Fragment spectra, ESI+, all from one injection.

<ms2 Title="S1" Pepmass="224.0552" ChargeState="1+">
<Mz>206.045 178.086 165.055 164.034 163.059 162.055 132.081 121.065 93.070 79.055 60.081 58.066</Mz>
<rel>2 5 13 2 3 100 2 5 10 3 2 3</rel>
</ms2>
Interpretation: C10H10NO5+; most likely C10H9NO5 as [M+H]+. No structure assigned. Retention time: 1.5 min. Energy setting: 30.
Structure candidates for C10H9NO5 [M+H]+, most likely first: 2,3-dihydro-3,5-dihydroxy-2-oxo-3-indoleacetic acid, O=C(O)CC1(O)C(=O)Nc2ccc(O)cc21 (40%); CC1(OC(=O)O)CC2=CC(=O)C(=O)C=C2N1 (5%); 4,6-dihydroxy-2-oxo-1,3-dihydroquinoline-4-carboxylic acid, O=C1CC(O)(C(=O)O)c2cc(O)ccc2N1 (4%); not listed (51%)
Annotated peaks: 93.070 C7H9+; 121.065 C8H9O+; 162.055 C9H8NO2+; 165.055 C9H9O3+

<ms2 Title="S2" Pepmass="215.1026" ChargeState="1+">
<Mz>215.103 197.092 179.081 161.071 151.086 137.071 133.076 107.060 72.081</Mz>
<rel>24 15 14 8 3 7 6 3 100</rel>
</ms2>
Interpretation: C9H15N2O4+; most likely C9H14N2O4 as [M+H]+. No structure assigned. Retention time: 1.3 min. Energy setting: 30.
Annotated peaks: 72.081 C4H10N+; 133.076 C8H9N2+; 137.071 C7H9N2O+; 161.071 C9H9N2O+; 179.081 C9H11N2O2+; 197.092 C9H13N2O3+; 215.103 C9H15N2O4+ (precursor)

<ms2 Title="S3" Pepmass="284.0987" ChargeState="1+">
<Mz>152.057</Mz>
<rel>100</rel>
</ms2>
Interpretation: The ion is C10H14N5O5+. Retention time: 1.4 min. Energy setting: 30.
Structure candidates for C10H13N5O5 [M+H]+, most likely first: Guanosine, Nc1nc2c(ncn2C2OC(CO)C(O)C2O)c(=O)[nH]1 (34%); Crotonoside, Nc1nc(O)nc2c1ncn2C1OC(CO)C(O)C1O (4%); not listed (62%)
Annotated peaks: 152.057 C5H6N5O+

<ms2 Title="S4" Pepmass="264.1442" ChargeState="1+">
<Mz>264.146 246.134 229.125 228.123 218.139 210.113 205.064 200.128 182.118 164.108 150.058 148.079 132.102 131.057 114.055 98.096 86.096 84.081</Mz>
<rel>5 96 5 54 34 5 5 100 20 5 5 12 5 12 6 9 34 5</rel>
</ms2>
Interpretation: C11H22NO6+; most likely C11H21NO6 as [M+H]+. No structure assigned. Retention time: 1.6 min. Energy setting: 30.
Structure candidates for C11H21NO6 [M+H]+, most likely first: CC(C)CC(NCC(=O)C(O)C(O)CO)C(=O)O (19%); CC(C)CC(NCC1(O)OCC(O)C1O)C(=O)O (in silico) (6%); not listed (75%)
Annotated peaks: 84.081 C5H10N+; 86.096 C5H12N+; 98.096 C6H12N+; 114.055 C5H8NO2+; 132.102 C6H14NO2+; 164.108 C10H14NO+; 182.118 C10H16NO2+; 200.128 C10H18NO3+; 210.113 C11H16NO3+; 218.139 C10H20NO4+; 228.123 C11H18NO4+; 246.134 C11H20NO5+; 264.146 C11H22NO6+ (precursor)

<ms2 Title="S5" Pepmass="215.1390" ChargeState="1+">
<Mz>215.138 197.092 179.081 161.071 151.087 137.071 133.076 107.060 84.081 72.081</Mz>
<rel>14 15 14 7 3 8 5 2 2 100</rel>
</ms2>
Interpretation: C10H19N2O3+; most likely C10H18N2O3 as [M+H]+. No structure assigned. Likely class: Carboxylic acids and derivatives. Retention time: 1.3 min. Energy setting: 30.
Structure candidates for C10H18N2O3 [M+H]+, most likely first: 1-[2-(propylamino)acetyl]pyrrolidine-2-carboxylic acid, CCCNCC(=O)N1CCCC1C(=O)O (7%); Valylproline, CC(C)C(N)C(=O)N1CCCC1C(=O)O (5%); 1-[2-(propan-2-ylamino)acetyl]pyrrolidine-2-carboxylic acid, CC(C)NCC(=O)N1CCCC1C(=O)O (4%); not listed (84%)
Annotated peaks: 72.081 C4H10N+; 133.076 C8H9N2+; 137.071 C7H9N2O+; 215.138 C10H19N2O3+ (precursor)

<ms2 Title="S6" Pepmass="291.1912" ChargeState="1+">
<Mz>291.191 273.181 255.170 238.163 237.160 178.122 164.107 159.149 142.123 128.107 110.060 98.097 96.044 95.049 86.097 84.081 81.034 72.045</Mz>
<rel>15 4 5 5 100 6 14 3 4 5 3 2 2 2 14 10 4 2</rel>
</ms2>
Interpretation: Ion formula probably C13H27N2O5+. Retention time: 1.5 min. Energy setting: 30.
Structure candidates for C13H26N2O5 [M+H]+, most likely first: CCC(=O)NCCCCCNCC(=O)C(O)C(O)CO (in silico) (13%); not listed (87%)
Annotated peaks: 84.081 C5H10N+; 86.097 C5H12N+; 128.107 C7H14NO+; 142.123 C8H16NO+; 164.107 C10H14NO+; 178.122 C11H16NO+; 237.160 C13H21N2O2+; 255.170 C13H23N2O3+; 273.181 C13H25N2O4+; 291.191 C13H27N2O5+ (precursor)

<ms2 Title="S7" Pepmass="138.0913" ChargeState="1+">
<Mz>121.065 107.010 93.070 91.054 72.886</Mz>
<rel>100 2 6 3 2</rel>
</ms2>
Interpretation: The ion is C8H12NO+. Retention time: 1.4 min. Energy setting: 30.
Annotated peaks: 93.070 C7H9+; 121.065 C8H9O+

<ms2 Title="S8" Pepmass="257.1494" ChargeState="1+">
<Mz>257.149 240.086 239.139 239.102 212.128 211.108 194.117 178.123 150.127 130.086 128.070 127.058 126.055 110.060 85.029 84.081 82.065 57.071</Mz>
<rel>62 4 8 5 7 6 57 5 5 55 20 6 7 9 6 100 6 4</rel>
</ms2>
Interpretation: C12H21N2O4+; most likely C12H20N2O4 as [M+H]+. No structure assigned. Likely class: Carboxylic acids and derivatives. Retention time: 1.4 min. Energy setting: 30.
Annotated peaks: 57.071 C4H9+; 82.065 C5H8N+; 84.081 C5H10N+; 85.029 C4H5O2+; 110.060 C6H8NO+; 126.055 C6H8NO2+; 128.070 C6H10NO2+; 130.086 C6H12NO2+; 150.127 C10H16N+; 178.123 C11H16NO+; 194.117 C11H16NO2+; 211.108 C10H15N2O3+; 212.128 C11H18NO3+; 239.139 C12H19N2O3+; 257.149 C12H21N2O4+ (precursor)

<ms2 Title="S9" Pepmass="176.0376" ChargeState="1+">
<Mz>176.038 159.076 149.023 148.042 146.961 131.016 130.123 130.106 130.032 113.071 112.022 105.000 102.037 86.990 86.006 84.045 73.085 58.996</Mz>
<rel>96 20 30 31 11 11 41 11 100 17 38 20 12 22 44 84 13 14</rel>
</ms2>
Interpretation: The ion is C6H10NO3S+. Retention time: 1.6 min. Energy setting: 30.
Structure candidates, most likely first: 2-acetyl-1,3-thiazolidine-4-carboxylic acid, CC(=O)C1NC(C(=O)O)CS1 as [M+H]+ (13%); Lactoylcysteine, CC(O)C(=O)NC(CS)C(=O)O as [M+H-H2O]+ (3%); not listed (84%)
Annotated peaks: 58.996 C2H3S+; 84.045 C4H6NO+; 86.006 C3H4NS+; 86.990 C3H3OS+; 102.037 C4H8NS+; 105.000 C3H5O2S+; 112.022 C5H6NS+; 130.032 C5H8NOS+; 131.016 C5H7O2S+; 148.042 C5H10NO2S+; 176.038 C6H10NO3S+ (precursor)

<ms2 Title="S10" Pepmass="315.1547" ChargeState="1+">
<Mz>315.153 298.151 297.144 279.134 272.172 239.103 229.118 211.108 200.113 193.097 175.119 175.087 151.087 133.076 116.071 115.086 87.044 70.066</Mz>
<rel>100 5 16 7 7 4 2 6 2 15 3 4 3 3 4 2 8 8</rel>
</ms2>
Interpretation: Ion formula probably C14H23N2O6+. Retention time: 1.5 min. Energy setting: 30.
Annotated peaks: 70.066 C4H8N+; 87.044 C4H7O2+; 115.086 C5H11N2O+; 116.071 C5H10NO2+; 133.076 C8H9N2+; 151.087 C8H11N2O+; 193.097 C10H13N2O2+; 211.108 C10H15N2O3+; 229.118 C10H17N2O4+; 239.103 C11H15N2O4+; 279.134 C14H19N2O4+; 297.144 C14H21N2O5+; 315.153 C14H23N2O6+ (precursor)

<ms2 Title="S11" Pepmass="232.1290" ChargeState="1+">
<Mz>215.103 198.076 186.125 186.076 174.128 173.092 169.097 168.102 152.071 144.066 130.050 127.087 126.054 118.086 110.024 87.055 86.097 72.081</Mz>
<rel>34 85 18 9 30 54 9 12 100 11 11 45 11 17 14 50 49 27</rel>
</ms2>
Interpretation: C9H18N3O4+; most likely C9H17N3O4 as [M+H]+. No structure assigned. Likely class: Carboxylic acids and derivatives. Retention time: 1.4 min. Energy setting: 30.
Structure candidates for C9H17N3O4 [M+H]+, most likely first: Asn-Val, CC(C)C(NC(=O)C(N)CC(N)=O)C(=O)O (32%); not listed (68%)
Annotated peaks: 72.081 C4H10N+; 86.097 C5H12N+; 87.055 C3H7N2O+; 110.024 C5H4NO2+; 118.086 C5H12NO2+; 126.054 C6H8NO2+; 127.087 C6H11N2O+; 130.050 C5H8NO3+; 144.066 C6H10NO3+; 152.071 C8H10NO2+; 169.097 C8H13N2O2+; 173.092 C7H13N2O3+; 186.076 C8H12NO4+; 215.103 C9H15N2O4+

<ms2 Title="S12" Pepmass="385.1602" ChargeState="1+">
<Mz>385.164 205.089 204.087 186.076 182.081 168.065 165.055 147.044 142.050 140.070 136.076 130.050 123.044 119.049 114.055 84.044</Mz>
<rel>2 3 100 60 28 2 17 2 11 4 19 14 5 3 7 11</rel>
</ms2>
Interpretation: C17H25N2O8+; most likely C17H24N2O8 as [M+H]+. No structure assigned. Likely class: Carboxylic acids and derivatives. Retention time: 1.3 min. Energy setting: 30.
Structure candidates for C17H24N2O8 [M+H]+, most likely first: O=C(CCC(NCC(O)CO)C(=O)O)NC(Cc1ccc(O)cc1)C(=O)O (in silico) (22%); not listed (78%)
Annotated peaks: 84.044 C4H6NO+; 114.055 C5H8NO2+; 123.044 C7H7O2+; 130.050 C5H8NO3+; 136.076 C8H10NO+; 140.070 C7H10NO2+; 142.050 C6H8NO3+; 165.055 C9H9O3+; 182.081 C9H12NO3+; 186.076 C8H12NO4+; 204.087 C8H14NO5+; 385.164 C17H25N2O8+ (precursor)

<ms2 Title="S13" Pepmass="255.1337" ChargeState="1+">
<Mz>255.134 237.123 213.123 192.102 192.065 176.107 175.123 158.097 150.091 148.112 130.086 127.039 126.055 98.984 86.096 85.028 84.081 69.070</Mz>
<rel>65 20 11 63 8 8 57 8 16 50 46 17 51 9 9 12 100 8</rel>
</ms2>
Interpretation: C12H19N2O4+; most likely C12H18N2O4 as [M+H]+. No structure assigned. Retention time: 1.6 min. Energy setting: 30.
Structure candidates for C12H18N2O4 [M+H]+, most likely first: Pyridosine, Cc1cc(=O)c(O)cn1CCCCC(N)C(=O)O (9%); Furosine, NC(CCCCNCC(=O)c1ccco1)C(=O)O (8%); CCC=CC=CC(=O)NC(CCC(N)=O)C(=O)O (in silico) (5%); not listed (78%)
Annotated peaks: 69.070 C5H9+; 84.081 C5H10N+; 85.028 C4H5O2+; 86.096 C5H12N+; 126.055 C6H8NO2+; 127.039 C6H7O3+; 130.086 C6H12NO2+; 148.112 C10H14N+; 150.091 C9H12NO+; 158.097 C11H12N+; 175.123 C11H15N2+; 176.107 C11H14NO+; 192.065 C10H10NO3+; 192.102 C11H14NO2+; 213.123 C10H17N2O3+; 237.123 C12H17N2O3+; 255.134 C12H19N2O4+ (precursor)

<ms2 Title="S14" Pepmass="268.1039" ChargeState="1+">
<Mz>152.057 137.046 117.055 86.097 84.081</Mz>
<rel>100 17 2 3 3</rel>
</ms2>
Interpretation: C10H14N5O4+; most likely C10H13N5O4 as [M+H]+. No structure assigned. Retention time: 1.6 min. Energy setting: 30.
Structure candidates for C10H13N5O4 [M+H]+, most likely first: 2'-Deoxyguanosine, N=c1nc(O)c2ncn(C3CC(O)C(CO)O3)c2[nH]1 (14%); not listed (86%)
Annotated peaks: 137.046 C5H5N4O+; 152.057 C5H6N5O+

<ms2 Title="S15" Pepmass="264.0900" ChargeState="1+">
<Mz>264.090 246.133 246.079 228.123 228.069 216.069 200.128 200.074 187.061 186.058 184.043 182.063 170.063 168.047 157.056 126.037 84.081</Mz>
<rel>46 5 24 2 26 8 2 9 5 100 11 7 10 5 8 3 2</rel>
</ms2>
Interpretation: C10H18NO5S+; most likely C10H17NO5S as [M+H]+. No structure assigned. Retention time: 1.4 min. Energy setting: 30.
Annotated peaks: 168.047 C8H10NOS+; 170.063 C8H12NOS+; 182.063 C9H12NOS+; 184.043 C8H10NO2S+; 186.058 C8H12NO2S+; 200.074 C9H14NO2S+; 216.069 C9H14NO3S+; 228.069 C10H14NO3S+; 246.079 C10H16NO4S+; 264.090 C10H18NO5S+ (precursor)

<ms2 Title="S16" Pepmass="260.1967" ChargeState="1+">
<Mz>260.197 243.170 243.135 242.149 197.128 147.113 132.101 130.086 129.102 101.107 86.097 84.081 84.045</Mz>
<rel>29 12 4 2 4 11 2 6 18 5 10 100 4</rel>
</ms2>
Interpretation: Level 2: H-Lys-Leu-OH | C12H25N3O3 | [M+H]+ | CC(C)CC(NC(=O)C(N)CCCCN)C(=O)O Alternative with the same formula: Lysyl-Isoleucine (CCC(C)C(NC(=O)C(N)CCCCN)C(=O)O). Retention time: 1.5 min. Energy setting: 30.
Annotated peaks: 84.081 C5H10N+; 86.097 C5H12N+; 101.107 C5H13N2+; 129.102 C6H13N2O+; 130.086 C6H12NO2+; 132.101 C6H14NO2+; 147.113 C6H15N2O2+; 243.170 C12H23N2O3+; 260.197 C12H26N3O3+ (precursor)

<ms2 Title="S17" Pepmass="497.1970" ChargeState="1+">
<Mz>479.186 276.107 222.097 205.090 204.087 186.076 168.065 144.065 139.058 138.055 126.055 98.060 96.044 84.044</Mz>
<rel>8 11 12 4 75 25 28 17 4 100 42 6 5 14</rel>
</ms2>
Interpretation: Putatively (NAG)(NAM)-None (C19H32N2O13, [M+H]+): CC(=O)NC1C(OC2C(CO)OC(O)C(NC(C)=O)C2OC(C)C(=O)O)OC(CO)C(O)C1O. Retention time: 1.4 min. Energy setting: 30.
Annotated peaks: 84.044 C4H6NO+; 98.060 C5H8NO+; 126.055 C6H8NO2+; 138.055 C7H8NO2+; 144.065 C6H10NO3+; 168.065 C8H10NO3+; 186.076 C8H12NO4+; 204.087 C8H14NO5+ HexNAc oxonium; 276.107 C11H18NO7+

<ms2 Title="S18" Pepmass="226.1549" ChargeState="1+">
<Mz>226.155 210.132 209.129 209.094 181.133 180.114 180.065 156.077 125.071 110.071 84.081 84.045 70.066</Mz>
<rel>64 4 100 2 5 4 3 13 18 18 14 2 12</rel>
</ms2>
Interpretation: The ion is C11H20N3O2+. Retention time: 1.4 min. Energy setting: 30.
Annotated peaks: 70.066 C4H8N+; 84.081 C5H10N+; 110.071 C5H8N3+; 125.071 C6H9N2O+; 156.077 C6H10N3O2+; 181.133 C10H17N2O+; 209.129 C11H17N2O2+; 226.155 C11H20N3O2+ (precursor)

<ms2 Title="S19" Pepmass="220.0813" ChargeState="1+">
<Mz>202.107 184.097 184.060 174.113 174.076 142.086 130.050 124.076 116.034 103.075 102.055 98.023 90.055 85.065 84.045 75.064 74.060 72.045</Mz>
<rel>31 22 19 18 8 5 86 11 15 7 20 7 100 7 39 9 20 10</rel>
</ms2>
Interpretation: C8H14NO6+; most likely C8H13NO6 as [M+H]+. No structure assigned. Retention time: 1.5 min. Energy setting: 30.
Annotated peaks: 72.045 C3H6NO+; 74.060 C3H8NO+; 84.045 C4H6NO+; 85.065 C5H9O+; 90.055 C3H8NO2+; 98.023 C4H4NO2+; 102.055 C4H8NO2+; 103.075 C5H11O2+; 116.034 C4H6NO3+; 124.076 C7H10NO+; 130.050 C5H8NO3+; 142.086 C7H12NO2+; 174.076 C7H12NO4+; 184.060 C8H10NO4+

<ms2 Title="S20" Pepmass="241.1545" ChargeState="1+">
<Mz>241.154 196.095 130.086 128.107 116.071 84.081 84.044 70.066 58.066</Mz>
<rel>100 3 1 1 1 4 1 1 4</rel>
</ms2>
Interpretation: The ion is C12H21N2O3+. Likely class: Carboxylic acids and derivatives. Retention time: 1.3 min. Energy setting: 30.
Structure candidates, most likely first: N,N-dimethyl-prolyl-proline, C[N+]1(C)CCCC1C(=O)N1CCCC1C(=O)O as [M]+ (30%); CN(C)CCC=CC(=O)N1CCCC1C(=O)O as [M+H]+ (in silico) (3%); not listed (67%)
Annotated peaks: 58.066 C3H8N+; 70.066 C4H8N+; 84.044 C4H6NO+; 84.081 C5H10N+; 116.071 C5H10NO2+; 128.107 C7H14NO+; 130.086 C6H12NO2+; 241.154 C12H21N2O3+ (precursor)

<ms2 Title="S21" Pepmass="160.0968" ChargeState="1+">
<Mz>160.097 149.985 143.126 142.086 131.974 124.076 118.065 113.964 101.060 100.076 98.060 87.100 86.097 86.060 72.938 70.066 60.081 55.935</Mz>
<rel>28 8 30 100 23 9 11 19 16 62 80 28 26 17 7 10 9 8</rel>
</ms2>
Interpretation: C7H14NO3+; most likely C7H13NO3 as [M+H]+. No structure assigned. Likely class: Pyrrolidines. Retention time: 1.6 min. Energy setting: 30.
Structure candidates for C7H13NO3 [M+H]+, most likely first: 1-(2,3-dihydroxypropyl)pyrrolidin-2-one, O=C1CCCN1CC(O)CO (in silico) (17%); not listed (83%)
Annotated peaks: 60.081 C3H10N+; 70.066 C4H8N+; 86.060 C4H8NO+; 86.097 C5H12N+; 98.060 C5H8NO+; 100.076 C5H10NO+; 101.060 C5H9O2+; 124.076 C7H10NO+; 142.086 C7H12NO2+; 160.097 C7H14NO3+ (precursor)

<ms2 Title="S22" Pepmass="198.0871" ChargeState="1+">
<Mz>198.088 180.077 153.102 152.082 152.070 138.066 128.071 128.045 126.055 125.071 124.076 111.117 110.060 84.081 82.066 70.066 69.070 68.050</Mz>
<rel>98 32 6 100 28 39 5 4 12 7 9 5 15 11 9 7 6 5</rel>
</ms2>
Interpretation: C8H12N3O3+; most likely C8H11N3O3 as [M+H]+. No structure assigned. Likely class: Diazines. Retention time: 1.6 min. Energy setting: 30.
Structure candidates for C8H11N3O3 [M+H]+, most likely first: 3-(2-amino-4-methyl-6-oxo-1H-pyrimidin-5-yl)propanoic acid, Cc1nc(N)[nH]c(=O)c1CCC(=O)O (48%); 3-(3-methoxy-5-methyl-1,2,4-triazin-6-yl)propanoic acid, COc1nnc(CCC(=O)O)c(C)n1 (3%); not listed (49%)
Annotated peaks: 68.050 C4H6N+; 69.070 C5H9+; 70.066 C4H8N+; 82.066 C5H8N+; 84.081 C5H10N+; 110.060 C6H8NO+; 124.076 C7H10NO+; 125.071 C6H9N2O+; 126.055 C6H8NO2+; 128.045 C4H6N3O2+; 128.071 C6H10NO2+; 138.066 C6H8N3O+; 152.082 C7H10N3O+; 180.077 C8H10N3O2+; 198.088 C8H12N3O3+ (precursor)

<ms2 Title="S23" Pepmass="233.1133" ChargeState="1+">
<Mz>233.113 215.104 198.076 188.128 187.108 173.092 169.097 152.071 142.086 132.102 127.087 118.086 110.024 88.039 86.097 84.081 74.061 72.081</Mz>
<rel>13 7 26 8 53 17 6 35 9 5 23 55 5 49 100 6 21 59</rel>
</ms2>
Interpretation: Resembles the [M+H]+ spectrum of aspartylleucine (CC(C)CC(NC(=O)C(N)CC(=O)O)C(=O)O, m/z 247.1288); the precursor differs by -CH2. 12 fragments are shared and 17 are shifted. So [M+H]+ of C9H16N2O5. Most simply one CH2 fewer (demethylated form or lower homolog), position undetermined. The link is tentative. Retention time: 1.5 min. Energy setting: 30.
Annotated peaks: 72.081 C4H10N+; 74.061 C3H8NO+; 84.081 C5H10N+; 86.097 C5H12N+; 88.039 C3H6NO2+; 110.024 C5H4NO2+; 118.086 C5H12NO2+; 127.087 C6H11N2O+; 132.102 C6H14NO2+; 142.086 C7H12NO2+; 152.071 C8H10NO2+; 169.097 C8H13N2O2+; 173.092 C7H13N2O3+; 187.108 C8H15N2O3+; 198.076 C9H12NO4+; 233.113 C9H17N2O5+ (precursor)

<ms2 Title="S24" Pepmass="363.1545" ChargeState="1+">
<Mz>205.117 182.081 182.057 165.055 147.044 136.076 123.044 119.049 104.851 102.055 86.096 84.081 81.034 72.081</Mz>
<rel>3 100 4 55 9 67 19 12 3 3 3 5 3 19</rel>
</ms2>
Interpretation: The ion is C18H23N2O6+. Retention time: 1.4 min. Energy setting: 30.
Annotated peaks: 72.081 C4H10N+; 84.081 C5H10N+; 119.049 C8H7O+; 123.044 C7H7O2+; 136.076 C8H10NO+; 147.044 C9H7O2+; 165.055 C9H9O3+; 182.081 C9H12NO3+

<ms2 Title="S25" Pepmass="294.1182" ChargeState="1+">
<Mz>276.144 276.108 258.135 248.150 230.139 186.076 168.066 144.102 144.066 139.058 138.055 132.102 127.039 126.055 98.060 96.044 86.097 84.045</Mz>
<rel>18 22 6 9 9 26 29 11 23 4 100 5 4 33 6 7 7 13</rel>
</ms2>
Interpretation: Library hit: N-Acetylmuramic Acid; C11H19NO8; [M+H]+; CC(=O)NC1C(O)OC(CO)C(O)C1OC(C)C(=O)O. Retention time: 1.4 min. Energy setting: 30.
Annotated peaks: 84.045 C4H6NO+; 96.044 C5H6NO+; 98.060 C5H8NO+; 126.055 C6H8NO2+; 127.039 C6H7O3+; 138.055 C7H8NO2+; 144.066 C6H10NO3+; 168.066 C8H10NO3+; 186.076 C8H12NO4+; 276.108 C11H18NO7+

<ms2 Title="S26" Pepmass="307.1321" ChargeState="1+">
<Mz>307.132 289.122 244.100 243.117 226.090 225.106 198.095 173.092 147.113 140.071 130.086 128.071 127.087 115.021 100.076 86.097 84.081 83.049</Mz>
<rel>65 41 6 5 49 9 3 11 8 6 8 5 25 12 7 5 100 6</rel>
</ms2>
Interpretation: C12H23N2O5S+; most likely C12H22N2O5S as [M+H]+. No structure assigned. Retention time: 1.6 min. Energy setting: 30.
Annotated peaks: 83.049 C5H7O+; 84.081 C5H10N+; 86.097 C5H12N+; 100.076 C5H10NO+; 115.021 C5H7OS+; 127.087 C6H11N2O+; 128.071 C6H10NO2+; 130.086 C6H12NO2+; 140.071 C7H10NO2+; 147.113 C6H15N2O2+; 173.092 C7H13N2O3+; 225.106 C11H17N2OS+; 226.090 C11H16NO2S+; 243.117 C11H19N2O2S+; 244.100 C11H18NO3S+; 289.122 C12H21N2O4S+; 307.132 C12H23N2O5S+ (precursor)

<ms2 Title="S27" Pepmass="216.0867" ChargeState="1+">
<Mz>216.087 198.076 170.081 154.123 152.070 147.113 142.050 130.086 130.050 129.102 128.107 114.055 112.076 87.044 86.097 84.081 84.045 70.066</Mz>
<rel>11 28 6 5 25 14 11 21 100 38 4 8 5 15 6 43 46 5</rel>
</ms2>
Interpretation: C9H14NO5+; most likely C9H13NO5 as [M+H]+. No structure assigned. Retention time: 1.6 min. Energy setting: 30.
Annotated peaks: 70.066 C4H8N+; 84.045 C4H6NO+; 84.081 C5H10N+; 86.097 C5H12N+; 87.044 C4H7O2+; 112.076 C6H10NO+; 114.055 C5H8NO2+; 130.050 C5H8NO3+; 130.086 C6H12NO2+; 142.050 C6H8NO3+; 152.070 C8H10NO2+; 170.081 C8H12NO3+; 198.076 C9H12NO4+; 216.087 C9H14NO5+ (precursor)

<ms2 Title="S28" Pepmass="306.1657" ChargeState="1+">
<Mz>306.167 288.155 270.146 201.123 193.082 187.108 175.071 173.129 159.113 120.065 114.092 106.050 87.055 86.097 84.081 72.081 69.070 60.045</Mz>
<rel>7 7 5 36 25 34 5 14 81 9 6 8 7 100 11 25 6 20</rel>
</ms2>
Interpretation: C12H24N3O6+; most likely C12H23N3O6 as [M+H]+. No structure assigned. Retention time: 1.4 min. Energy setting: 30.
Structure candidates for C12H23N3O6 [M+H]+, most likely first: Leu-Ser-Ser, CC(C)CC(N)C(=O)NC(CO)C(=O)NC(CO)C(=O)O (39%); Ile-Ser-Ser, CCC(C)C(N)C(=O)NC(CO)C(=O)NC(CO)C(=O)O (8%); not listed (53%)
Annotated peaks: 60.045 C2H6NO+; 69.070 C5H9+; 72.081 C4H10N+; 84.081 C5H10N+; 86.097 C5H12N+; 87.055 C3H7N2O+; 106.050 C3H8NO3+; 114.092 C6H12NO+; 120.065 C4H10NO3+; 159.113 C7H15N2O2+; 173.129 C8H17N2O2+; 175.071 C6H11N2O4+; 187.108 C8H15N2O3+; 193.082 C6H13N2O5+; 201.123 C9H17N2O3+; 270.146 C12H20N3O4+; 288.155 C12H22N3O5+; 306.167 C12H24N3O6+ (precursor)

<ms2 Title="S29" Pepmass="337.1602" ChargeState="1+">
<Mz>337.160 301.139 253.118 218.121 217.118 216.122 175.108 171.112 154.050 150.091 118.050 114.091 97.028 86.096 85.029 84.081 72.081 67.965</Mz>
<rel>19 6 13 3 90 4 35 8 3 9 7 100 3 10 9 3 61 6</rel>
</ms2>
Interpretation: C13H25N2O8+; most likely C13H24N2O8 as [M+H]+. No structure assigned. Likely class: Carboxylic acids and derivatives. Retention time: 1.4 min. Energy setting: 30.
Structure candidates for C13H24N2O8 [M+H]+, most likely first: CC(C)C(NC1OC(CO)C(O)C(O)C1O)C(=O)NCC(=O)O (in silico) (12%); not listed (88%)
Annotated peaks: 72.081 C4H10N+; 85.029 C4H5O2+; 86.096 C5H12N+; 114.091 C6H12NO+; 118.050 C4H8NO3+; 150.091 C9H12NO+; 171.112 C8H15N2O2+; 175.108 C7H15N2O3+; 217.118 C9H17N2O4+; 253.118 C12H17N2O4+; 301.139 C13H21N2O6+; 337.160 C13H25N2O8+ (precursor)

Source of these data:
Instrument: Thermo Scientific Q Exactive Plus
Accession: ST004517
